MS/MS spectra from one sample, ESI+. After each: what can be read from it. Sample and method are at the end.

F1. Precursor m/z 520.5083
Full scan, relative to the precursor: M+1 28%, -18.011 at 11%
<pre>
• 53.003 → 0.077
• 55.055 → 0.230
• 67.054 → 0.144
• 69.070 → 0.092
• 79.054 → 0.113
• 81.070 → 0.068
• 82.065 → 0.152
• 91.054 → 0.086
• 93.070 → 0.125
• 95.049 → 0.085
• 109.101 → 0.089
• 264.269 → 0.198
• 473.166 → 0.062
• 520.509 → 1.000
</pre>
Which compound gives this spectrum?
Head-group and chain ions give ceramide: Cer 18:1;O2/16:0, C34H67NO3, [M+H-H2O]+. Double-bond positions are not determined. RT 1293 s. Collision energy 53.
Peaks: 53.003: C3HO+ | 55.055: C4H7+ | 67.054: C5H7+ | 69.070: C5H9+ | 79.054: C6H7+ | 81.070: C6H9+ | 82.065: C5H8N+ | 91.054: C7H7+ | 93.070: C7H9+ | 95.049: C6H7O+ | 109.101: C8H13+ | 264.269: C18H34N+ | 520.509: C34H66NO2+ (precursor)

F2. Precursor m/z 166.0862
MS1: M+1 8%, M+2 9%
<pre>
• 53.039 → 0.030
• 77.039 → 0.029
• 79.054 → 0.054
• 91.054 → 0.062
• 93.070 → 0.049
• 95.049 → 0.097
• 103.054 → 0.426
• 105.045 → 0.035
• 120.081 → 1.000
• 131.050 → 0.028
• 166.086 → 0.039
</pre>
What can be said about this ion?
Level 2: Phenylalanine | C9H11NO2 | [M+H]+ | NC(Cc1ccccc1)C(=O)O A positional isomer or stereoisomer could give the same spectrum. Class: Organic acids and derivatives / Carboxylic acids and derivatives. RT 1296 s. Collision energy 53.
Peaks: 53.039: C4H5+ | 79.054: C6H7+ loss of C3H5NO2 | 91.054: C7H7+ benzyl/tropylium | 93.070: C7H9+ loss of C2H3NO2 | 95.049: C6H7O+ loss of C3H5NO | 103.054: C8H7+ loss of CH5NO2 | 120.081: C8H10N+ phenylalanine immonium | 166.086: C9H12NO2+ (precursor)

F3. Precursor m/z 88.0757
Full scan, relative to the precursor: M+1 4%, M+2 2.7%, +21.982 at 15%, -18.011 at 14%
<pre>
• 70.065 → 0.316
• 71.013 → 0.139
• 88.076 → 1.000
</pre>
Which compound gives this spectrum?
Ion C4H10NO+, likely [M+H]+ of C4H9NO; structure open. RT 1296 s. Collision energy 53.
Peaks: 70.065: C4H8N+ loss of H2O | 88.076: C4H10NO+ (precursor)
Ranked candidates for C4H9NO [M+H]+: 10% 2-(1-Aziridinyl)ethanol, OCCN1CC1 | 5% Morpholine, C1COCCN1 | 4% pyrrolidin-3-ol, OC1CCNC1 | 81% none of these

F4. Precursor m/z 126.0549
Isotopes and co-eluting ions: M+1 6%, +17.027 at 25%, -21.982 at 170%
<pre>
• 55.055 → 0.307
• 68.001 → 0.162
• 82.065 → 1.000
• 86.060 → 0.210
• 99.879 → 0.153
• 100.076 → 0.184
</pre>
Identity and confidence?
The ion is C6H8NO2+. RT 1300 s. Collision energy 53.
Peaks: 55.055: C4H7+ loss of C2HNO2 | 82.065: C5H8N+ loss of CO2

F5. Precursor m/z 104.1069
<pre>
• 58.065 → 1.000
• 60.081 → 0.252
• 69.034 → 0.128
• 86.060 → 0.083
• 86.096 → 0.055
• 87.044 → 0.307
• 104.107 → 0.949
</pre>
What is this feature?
Best structure, with high confidence: Choline, C[N+](C)(C)CCO (C5H14NO, [M]+). Likely class: Organonitrogen compounds. RT 1300 s. Collision energy 53.
Peaks: 58.065: C3H8N+ dimethyliminium | 60.081: C3H10N+ protonated trimethylamine | 86.096: C5H12N+ loss of H2O | 104.107: C5H14NO+ (precursor)
Ranked candidates for C5H14NO [M]+: 94% Choline, C[N+](C)(C)CCO | 6% none of these

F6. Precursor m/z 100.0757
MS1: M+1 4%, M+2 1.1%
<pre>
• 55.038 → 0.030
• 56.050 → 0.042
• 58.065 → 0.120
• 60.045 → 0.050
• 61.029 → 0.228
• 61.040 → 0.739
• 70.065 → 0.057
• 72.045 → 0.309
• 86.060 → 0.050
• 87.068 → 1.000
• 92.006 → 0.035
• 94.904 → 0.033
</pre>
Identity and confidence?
The ion is C5H10NO+. RT 1303 s. Collision energy 53.
Peaks: 56.050: C3H6N+ loss of C2H4O | 58.065: C3H8N+ loss of C2H2O | 60.045: C2H6NO+ loss of C3H4 | 70.065: C4H8N+ loss of CH2O | 72.045: C3H6NO+ loss of C2H4 | 86.060: C4H8NO+ loss of CH2

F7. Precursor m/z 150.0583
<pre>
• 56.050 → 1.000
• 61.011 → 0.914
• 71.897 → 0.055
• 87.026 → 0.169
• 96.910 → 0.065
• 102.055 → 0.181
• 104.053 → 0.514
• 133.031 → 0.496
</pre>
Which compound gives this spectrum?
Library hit: Methionine; C5H11NO2S; [M+H]+; CSCCC(N)C(=O)O. (Carboxylic acids and derivatives). RT 1305 s. Collision energy 53.
Peaks: 56.050: C3H6N+ loss of C2H6O2S | 61.011: C2H5S+ loss of C3H7NO2 | 87.026: C4H7S+ loss of CH5NO2 | 102.055: C4H8NO2+ loss of CH4S | 104.053: C4H10NS+ loss of CH2O2 | 133.031: C5H9O2S+ loss of NH3

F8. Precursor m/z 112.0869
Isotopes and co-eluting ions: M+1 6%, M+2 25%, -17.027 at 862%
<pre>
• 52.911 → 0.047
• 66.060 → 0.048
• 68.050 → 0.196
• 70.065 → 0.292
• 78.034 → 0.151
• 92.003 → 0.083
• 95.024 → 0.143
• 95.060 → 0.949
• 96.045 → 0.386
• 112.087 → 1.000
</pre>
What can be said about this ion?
The ion is C5H10N3+. Possibly formed in the source. RT 1306 s. Collision energy 53.
Peaks: 68.050: C4H6N+ loss of CH4N2 | 70.065: C4H8N+ loss of CH2N2 | 95.060: C5H7N2+ loss of NH3 | 112.087: C5H10N3+ (precursor)

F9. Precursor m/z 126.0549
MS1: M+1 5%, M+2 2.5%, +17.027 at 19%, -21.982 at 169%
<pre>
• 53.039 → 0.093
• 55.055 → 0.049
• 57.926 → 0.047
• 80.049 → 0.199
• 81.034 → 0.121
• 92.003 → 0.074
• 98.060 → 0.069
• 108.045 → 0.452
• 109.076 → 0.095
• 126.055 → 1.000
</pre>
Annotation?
The ion is C6H8NO2+. RT 1306 s. Collision energy 53.
Peaks: 53.039: C4H5+ loss of C2H3NO2 | 55.055: C4H7+ loss of C2HNO2 | 80.049: C5H6N+ loss of CH2O2 | 81.034: C5H5O+ loss of CH3NO | 98.060: C5H8NO+ loss of CO | 108.045: C6H6NO+ loss of H2O | 126.055: C6H8NO2+ (precursor)

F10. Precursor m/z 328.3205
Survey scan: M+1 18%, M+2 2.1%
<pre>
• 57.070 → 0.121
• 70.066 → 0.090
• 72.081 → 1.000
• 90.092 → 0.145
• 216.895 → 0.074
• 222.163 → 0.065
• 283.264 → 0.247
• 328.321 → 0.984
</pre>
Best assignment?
Ion C20H42NO2+, likely [M+H]+ of C20H41NO2; structure open. Likely class: Fatty Acyls. RT 1306 s. Collision energy 53.
Peaks: 57.070: C4H9+ | 70.066: C4H8N+ | 72.081: C4H10N+ | 90.092: C4H12NO+ | 283.264: C18H35O2+ loss of C2H7N | 328.321: C20H42NO2+ (precursor)
Ranked candidates for C20H41NO2 [M+H]+: 16% 2-(dimethylamino)ethyl hexadecanoate, CCCCCCCCCCCCCCCC(=O)OCCN(C)C | 9% 1-(dimethylamino)ethyl hexadecanoate, CCCCCCCCCCCCCCCC(=O)OC(C)N(C)C | 75% none of these

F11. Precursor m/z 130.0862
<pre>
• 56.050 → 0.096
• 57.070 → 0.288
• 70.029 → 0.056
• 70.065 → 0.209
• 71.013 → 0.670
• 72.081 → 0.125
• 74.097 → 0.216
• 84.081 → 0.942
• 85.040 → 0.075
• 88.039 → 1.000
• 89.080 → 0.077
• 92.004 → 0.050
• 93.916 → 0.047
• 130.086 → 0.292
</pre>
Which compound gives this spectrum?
Ion C6H12NO2+, likely [M+H]+ of C6H11NO2; structure open. Likely class: Carboxylic acids and derivatives. RT 1309 s. Collision energy 53.
Peaks: 56.050: C3H6N+ loss of C3H6O2 | 57.070: C4H9+ loss of C2H3NO2 | 70.029: C3H4NO+ loss of C3H8O | 70.065: C4H8N+ loss of C2H4O2 | 71.013: C3H3O2+ loss of C3H9N | 72.081: C4H10N+ loss of C2H2O2 | 74.097: C4H12N+ loss of C2O2 | 84.081: C5H10N+ loss of CH2O2 | 88.039: C3H6NO2+ loss of C3H6 | 130.086: C6H12NO2+ (precursor)
Ranked candidates for C6H11NO2 [M+H]+: 33% Pipecolic acid, O=C(O)C1CCCCN1 | 4% 2-iminohexanoic acid, CCCCC(=N)C(=O)O | 63% none of these

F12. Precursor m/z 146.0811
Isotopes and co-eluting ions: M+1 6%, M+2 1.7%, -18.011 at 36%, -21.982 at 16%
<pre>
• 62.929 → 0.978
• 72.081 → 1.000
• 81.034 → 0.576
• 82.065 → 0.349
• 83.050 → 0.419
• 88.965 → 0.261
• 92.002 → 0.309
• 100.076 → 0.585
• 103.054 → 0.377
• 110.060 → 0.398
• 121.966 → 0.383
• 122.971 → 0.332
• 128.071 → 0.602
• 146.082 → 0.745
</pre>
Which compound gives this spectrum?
The ion is C6H12NO3+. RT 1309 s. Collision energy 53.
Peaks: 72.081: C4H10N+ loss of C2H2O3 | 81.034: C5H5O+ loss of CH7NO2 | 82.065: C5H8N+ loss of CH2O2 + H2O | 83.050: C5H7O+ loss of CH5NO2 | 100.076: C5H10NO+ loss of CH2O2 | 110.060: C6H8NO+ loss of 2 H2O | 128.071: C6H10NO2+ loss of H2O | 146.082: C6H12NO3+ (precursor)

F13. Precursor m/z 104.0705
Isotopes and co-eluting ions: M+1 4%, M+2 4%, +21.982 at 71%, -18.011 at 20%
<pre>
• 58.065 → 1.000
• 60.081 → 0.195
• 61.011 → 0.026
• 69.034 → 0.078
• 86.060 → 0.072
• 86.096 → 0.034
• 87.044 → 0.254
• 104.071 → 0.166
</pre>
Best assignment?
Ion C4H10NO2+, likely [M+H]+ of C4H9NO2; structure open. RT 1309 s. Collision energy 53.
Peaks: 58.065: C3H8N+ loss of CH2O2 | 60.081: C3H10N+ loss of CO2 | 69.034: C4H5O+ loss of H2O + NH3 | 86.060: C4H8NO+ loss of H2O | 87.044: C4H7O2+ loss of NH3 | 104.071: C4H10NO2+ (precursor)

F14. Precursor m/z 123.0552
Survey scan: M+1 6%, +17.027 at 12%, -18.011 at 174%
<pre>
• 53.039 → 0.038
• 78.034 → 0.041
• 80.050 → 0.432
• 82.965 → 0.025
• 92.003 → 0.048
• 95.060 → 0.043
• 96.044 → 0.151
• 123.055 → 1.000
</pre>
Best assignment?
The ion is C6H7N2O+. Likely class: Pyridines and derivatives. RT 1309 s. Collision energy 53.
Peaks: 53.039: C4H5+ loss of C2H2N2O | 78.034: C5H4N+ loss of CH3NO | 80.050: C5H6N+ loss of HNCO | 95.060: C5H7N2+ loss of CO | 96.044: C5H6NO+ loss of HCN | 123.055: C6H7N2O+ (precursor)

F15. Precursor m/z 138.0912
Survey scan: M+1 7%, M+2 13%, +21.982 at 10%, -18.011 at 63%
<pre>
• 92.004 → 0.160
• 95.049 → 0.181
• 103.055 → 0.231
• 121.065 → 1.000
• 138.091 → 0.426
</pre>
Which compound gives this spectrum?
The ion is C8H12NO+. RT 1309 s. Collision energy 53.
Peaks: 95.049: C6H7O+ loss of C2H5N | 103.055: C8H7+ loss of H2O + NH3 | 121.065: C8H9O+ loss of NH3 | 138.091: C8H12NO+ (precursor)

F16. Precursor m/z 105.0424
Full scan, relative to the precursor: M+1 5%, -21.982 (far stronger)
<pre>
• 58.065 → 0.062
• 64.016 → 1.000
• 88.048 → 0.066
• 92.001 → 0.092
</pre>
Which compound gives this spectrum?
The ion is C4H6N2Na+. This ion alone may not settle the call. RT 1312 s. Collision energy 53.
Peaks: 64.016: C2H3NNa+ loss of C2H3N

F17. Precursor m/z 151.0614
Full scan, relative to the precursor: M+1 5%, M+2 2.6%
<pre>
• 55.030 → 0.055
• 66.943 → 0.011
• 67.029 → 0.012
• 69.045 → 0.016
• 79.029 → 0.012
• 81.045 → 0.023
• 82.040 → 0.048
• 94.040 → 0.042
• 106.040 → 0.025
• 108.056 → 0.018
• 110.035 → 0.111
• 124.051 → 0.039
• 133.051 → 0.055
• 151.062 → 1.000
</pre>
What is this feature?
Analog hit: Hypoxanthine | O=c1[nH]cnc2[nH]cnc12 | [M+H]+ | delta +14.0157 | +CH2. (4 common, 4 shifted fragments) That gives C6H6N4O ([M+H]+). Most simply one more CH2 (methylated form or homolog), position undetermined. The formula is firmer than the structure. RT 1312 s. Collision energy 53.
Peaks: 55.030: C2H3N2+ loss of C4H4N2O | 67.029: C3H3N2+ loss of C3H4N2O | 69.045: C3H5N2+ loss of C3H2N2O | 79.029: C4H3N2+ loss of C2H4N2O | 81.045: C4H5N2+ loss of C2H2N2O | 82.040: C3H4N3+ loss of C3H3NO | 94.040: C4H4N3+ loss of C2H3NO | 106.040: C5H4N3+ loss of CH3NO | 108.056: C5H6N3+ loss of HNCO | 110.035: C4H4N3O+ loss of C2H3N | 124.051: C5H6N3O+ loss of HCN | 133.051: C6H5N4+ loss of H2O | 151.062: C6H7N4O+ (precursor)

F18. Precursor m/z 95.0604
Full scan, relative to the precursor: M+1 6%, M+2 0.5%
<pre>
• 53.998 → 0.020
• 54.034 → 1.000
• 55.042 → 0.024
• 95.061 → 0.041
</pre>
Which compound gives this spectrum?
The ion is C5H7N2+. RT 1315 s. Collision energy 53.
Peaks: 54.034: C3H4N+ loss of C2H3N | 95.061: C5H7N2+ (precursor)

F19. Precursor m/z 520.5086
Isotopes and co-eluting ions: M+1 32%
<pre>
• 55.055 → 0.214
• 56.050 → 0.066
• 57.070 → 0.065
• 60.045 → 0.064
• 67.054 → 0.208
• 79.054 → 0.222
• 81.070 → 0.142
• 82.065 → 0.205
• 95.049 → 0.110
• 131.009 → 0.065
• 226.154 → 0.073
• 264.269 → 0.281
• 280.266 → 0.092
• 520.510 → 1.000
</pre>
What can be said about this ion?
Cer 18:1;O2/16:0, C34H67NO3, [M+H-H2O]+; ceramide by its class-specific fragments. RT 1316 s. Collision energy 53.
Peaks: 55.055: C4H7+ | 56.050: C3H6N+ | 57.070: C4H9+ | 60.045: C2H6NO+ | 67.054: C5H7+ | 79.054: C6H7+ | 81.070: C6H9+ | 82.065: C5H8N+ | 95.049: C6H7O+ | 264.269: C18H34N+ | 520.510: C34H66NO2+ (precursor)

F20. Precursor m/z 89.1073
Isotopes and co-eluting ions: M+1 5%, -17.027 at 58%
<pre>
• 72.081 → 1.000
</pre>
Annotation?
Best structure, with high confidence: Putrescine, NCCCCN (C4H12N2, [M+H]+). Likely class: Organonitrogen compounds. RT 1318 s. Collision energy 53.
Peaks: 72.081: C4H10N+ loss of NH3
Ranked candidates for C4H12N2 [M+H]+: 95% Putrescine, NCCCCN | 5% none of these

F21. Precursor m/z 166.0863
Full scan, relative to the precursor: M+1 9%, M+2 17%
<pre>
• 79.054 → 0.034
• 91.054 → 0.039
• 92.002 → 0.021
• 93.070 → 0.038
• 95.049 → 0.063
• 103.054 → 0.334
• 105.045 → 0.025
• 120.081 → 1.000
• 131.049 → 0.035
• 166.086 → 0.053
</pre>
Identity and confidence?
Phenylalanine, C9H11NO2, [M+H]+, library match (level 2). SMILES NC(Cc1ccccc1)C(=O)O. Compound class: Organic acids and derivatives / Carboxylic acids and derivatives. RT 1318 s. Collision energy 53.
Peaks: 79.054: C6H7+ loss of C3H5NO2 | 91.054: C7H7+ benzyl/tropylium | 93.070: C7H9+ loss of C2H3NO2 | 95.049: C6H7O+ loss of C3H5NO | 103.054: C8H7+ loss of CH5NO2 | 120.081: C8H10N+ phenylalanine immonium | 166.086: C9H12NO2+ (precursor)

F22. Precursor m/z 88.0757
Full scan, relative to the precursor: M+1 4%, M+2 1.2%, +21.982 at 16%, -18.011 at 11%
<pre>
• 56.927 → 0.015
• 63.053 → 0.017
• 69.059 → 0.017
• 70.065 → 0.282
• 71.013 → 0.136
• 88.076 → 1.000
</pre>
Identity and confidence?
Ion C4H10NO+, likely [M+H]+ of C4H9NO; structure open. RT 1319 s. Collision energy 53.
Peaks: 70.065: C4H8N+ loss of H2O | 88.076: C4H10NO+ (precursor)
Ranked candidates for C4H9NO [M+H]+: 15% 2-(1-Aziridinyl)ethanol, OCCN1CC1 | 6% pyrrolidin-3-ol, OC1CCNC1 | 6% Morpholine, C1COCCN1 | 4% 3-aminobutan-2-one, CC(=O)C(C)N | 69% none of these

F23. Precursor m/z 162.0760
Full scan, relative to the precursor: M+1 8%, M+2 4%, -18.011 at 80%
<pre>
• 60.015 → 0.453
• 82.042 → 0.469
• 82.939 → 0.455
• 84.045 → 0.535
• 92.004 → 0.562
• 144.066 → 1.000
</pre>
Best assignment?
The ion is C6H12NO4+. RT 1319 s. Collision energy 53.
Peaks: 84.045: C4H6NO+ loss of C2H6O3 | 144.066: C6H10NO3+ loss of H2O
Ranked candidates: 22% 3-aminoadipic acid, NC(CCC(=O)O)CC(=O)O as [M+H]+ | 13% methyl glutamate, COC(=O)C(N)CCC(=O)O as [M+H]+ | 9% 3-amino-3-deoxy-glucopyranose, NC1C(O)C(O)OC(CO)C1O as [M+H-H2O]+ | 56% none of these

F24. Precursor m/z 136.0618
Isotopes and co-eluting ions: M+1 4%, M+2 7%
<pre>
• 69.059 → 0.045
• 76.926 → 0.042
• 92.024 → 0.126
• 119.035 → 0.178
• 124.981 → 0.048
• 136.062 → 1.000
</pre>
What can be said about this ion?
The ion is C5H6N5+. Likely class: Imidazopyrimidines. RT 1322 s. Collision energy 53.
Peaks: 92.024: C4H2N3+ loss of CH4N2 | 119.035: C5H3N4+ loss of NH3 | 136.062: C5H6N5+ (precursor)

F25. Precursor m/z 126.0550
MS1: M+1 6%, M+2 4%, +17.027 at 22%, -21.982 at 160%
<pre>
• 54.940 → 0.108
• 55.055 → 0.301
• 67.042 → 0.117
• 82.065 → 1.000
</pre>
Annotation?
The ion is C6H8NO2+. RT 1322 s. Collision energy 53.
Peaks: 55.055: C4H7+ loss of C2HNO2 | 82.065: C5H8N+ loss of CO2

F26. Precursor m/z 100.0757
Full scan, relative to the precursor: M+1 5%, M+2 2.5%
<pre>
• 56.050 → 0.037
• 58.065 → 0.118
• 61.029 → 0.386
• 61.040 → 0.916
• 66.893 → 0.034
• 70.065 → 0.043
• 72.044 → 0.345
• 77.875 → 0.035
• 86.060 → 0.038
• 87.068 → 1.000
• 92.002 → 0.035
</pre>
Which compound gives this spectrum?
The ion is C5H10NO+. RT 1325 s. Collision energy 53.
Peaks: 58.065: C3H8N+ loss of C2H2O | 70.065: C4H8N+ loss of CH2O | 72.044: C3H6NO+ loss of C2H4

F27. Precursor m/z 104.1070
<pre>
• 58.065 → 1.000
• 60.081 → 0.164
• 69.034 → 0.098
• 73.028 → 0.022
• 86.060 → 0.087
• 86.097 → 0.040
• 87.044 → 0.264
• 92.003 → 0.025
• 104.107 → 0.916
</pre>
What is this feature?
The ion is C5H14NO+. Likely class: Organonitrogen compounds. RT 1326 s. Collision energy 53.
Peaks: 58.065: C3H8N+ loss of C2H6O | 60.081: C3H10N+ loss of C2H4O | 104.107: C5H14NO+ (precursor)

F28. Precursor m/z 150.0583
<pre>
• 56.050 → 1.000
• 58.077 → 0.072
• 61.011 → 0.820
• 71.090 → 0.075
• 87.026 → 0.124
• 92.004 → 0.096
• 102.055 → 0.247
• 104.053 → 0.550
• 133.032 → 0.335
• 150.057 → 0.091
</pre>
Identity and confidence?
[M+H]+ of Methionine (C5H11NO2S); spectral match. O=C(O)C(N)CCSC A positional isomer or stereoisomer could give the same spectrum. Class: Organic acids and derivatives > Carboxylic acids and derivatives. RT 1328 s. Collision energy 53.
Peaks: 56.050: C3H6N+ loss of C2H6O2S | 61.011: C2H5S+ loss of C3H7NO2 | 87.026: C4H7S+ loss of CH5NO2 | 102.055: C4H8NO2+ loss of CH4S | 104.053: C4H10NS+ loss of CH2O2 | 133.032: C5H9O2S+ loss of NH3 | 150.057: C5H12NO2S+ (precursor)

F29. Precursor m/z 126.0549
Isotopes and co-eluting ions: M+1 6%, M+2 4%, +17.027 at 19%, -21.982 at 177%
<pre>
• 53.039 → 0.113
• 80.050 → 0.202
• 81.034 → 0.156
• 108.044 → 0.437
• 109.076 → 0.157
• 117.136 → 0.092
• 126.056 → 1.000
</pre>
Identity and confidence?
Ion C6H8NO2+, likely [M+H]+ of C6H7NO2; structure open. RT 1328 s. Collision energy 53.
Peaks: 53.039: C4H5+ loss of C2H3NO2 | 80.050: C5H6N+ loss of CH2O2 | 81.034: C5H5O+ loss of CH3NO | 108.044: C6H6NO+ loss of H2O | 126.056: C6H8NO2+ (precursor)
Ranked candidates for C6H7NO2 [M+H]+: 6% 4-Aminocatechol, Nc1ccc(O)c(O)c1 | 4% 3-aminobenzene-1,2-diol, Nc1cccc(O)c1O | 90% none of these

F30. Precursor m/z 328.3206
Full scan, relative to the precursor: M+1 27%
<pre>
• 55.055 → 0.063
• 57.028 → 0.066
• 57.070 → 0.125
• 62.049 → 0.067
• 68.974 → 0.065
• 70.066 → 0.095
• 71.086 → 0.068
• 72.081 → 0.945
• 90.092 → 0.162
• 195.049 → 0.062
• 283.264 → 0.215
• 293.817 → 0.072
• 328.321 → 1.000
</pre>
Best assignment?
Ion C20H42NO2+, likely [M+H]+ of C20H41NO2; structure open. Likely class: Fatty Acyls. RT 1329 s. Collision energy 53.
Peaks: 55.055: C4H7+ | 57.070: C4H9+ | 70.066: C4H8N+ | 71.086: C5H11+ | 72.081: C4H10N+ | 90.092: C4H12NO+ | 283.264: C18H35O2+ loss of C2H7N | 328.321: C20H42NO2+ (precursor)
Ranked candidates for C20H41NO2 [M+H]+: 16% 2-(dimethylamino)ethyl hexadecanoate, CCCCCCCCCCCCCCCC(=O)OCCN(C)C | 9% 1-(dimethylamino)ethyl hexadecanoate, CCCCCCCCCCCCCCCC(=O)OC(C)N(C)C | 75% none of these

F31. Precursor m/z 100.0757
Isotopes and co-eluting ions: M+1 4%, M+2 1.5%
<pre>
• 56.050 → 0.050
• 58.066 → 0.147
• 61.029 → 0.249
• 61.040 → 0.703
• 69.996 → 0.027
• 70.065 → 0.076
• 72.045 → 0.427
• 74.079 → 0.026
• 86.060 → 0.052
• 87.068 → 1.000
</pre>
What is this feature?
The ion is C5H10NO+. RT 1329 s. Collision energy 53.
Peaks: 56.050: C3H6N+ loss of C2H4O | 58.066: C3H8N+ loss of C2H2O | 70.065: C4H8N+ loss of CH2O | 72.045: C3H6NO+ loss of C2H4 | 86.060: C4H8NO+ loss of CH2

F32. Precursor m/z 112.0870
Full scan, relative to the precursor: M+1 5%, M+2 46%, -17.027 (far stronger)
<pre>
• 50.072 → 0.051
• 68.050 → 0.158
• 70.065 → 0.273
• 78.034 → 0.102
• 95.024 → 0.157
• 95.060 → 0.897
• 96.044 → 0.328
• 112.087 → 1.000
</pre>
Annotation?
The ion is C5H10N3+. Possibly formed in the source. RT 1329 s. Collision energy 53.
Peaks: 68.050: C4H6N+ loss of CH4N2 | 70.065: C4H8N+ loss of CH2N2 | 95.060: C5H7N2+ loss of NH3 | 112.087: C5H10N3+ (precursor)

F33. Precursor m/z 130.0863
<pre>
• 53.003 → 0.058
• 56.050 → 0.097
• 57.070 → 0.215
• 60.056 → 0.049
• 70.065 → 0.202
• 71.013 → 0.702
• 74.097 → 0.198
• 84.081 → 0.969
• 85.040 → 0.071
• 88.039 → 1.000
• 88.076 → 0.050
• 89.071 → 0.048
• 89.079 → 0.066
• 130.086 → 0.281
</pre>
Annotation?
Ion C6H12NO2+, likely [M+H]+ of C6H11NO2; structure open. Likely class: Carboxylic acids and derivatives. RT 1331 s. Collision energy 53.
Peaks: 53.003: C3HO+ loss of C3H11NO | 56.050: C3H6N+ loss of C3H6O2 | 57.070: C4H9+ loss of C2H3NO2 | 70.065: C4H8N+ loss of C2H4O2 | 71.013: C3H3O2+ loss of C3H9N | 74.097: C4H12N+ loss of C2O2 | 84.081: C5H10N+ loss of CH2O2 | 88.039: C3H6NO2+ loss of C3H6 | 88.076: C4H10NO+ loss of C2H2O | 130.086: C6H12NO2+ (precursor)
Ranked candidates for C6H11NO2 [M+H]+: 33% Pipecolic acid, O=C(O)C1CCCCN1 | 4% 2-iminohexanoic acid, CCCCC(=N)C(=O)O | 63% none of these

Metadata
Source: Mus musculus
MS platform: Thermo Q Exactive Orbitrap
Time: 4 h after injection
Treatment: vehicle (saline)
Material: duodenum intestinal content
Sample: chromatography: HILIC; Merck SeQuant ZIC-HILIC (150 x 2.1 mm, 5 µm); sample source: Intestinal content; treatment group: Vehicle
Project: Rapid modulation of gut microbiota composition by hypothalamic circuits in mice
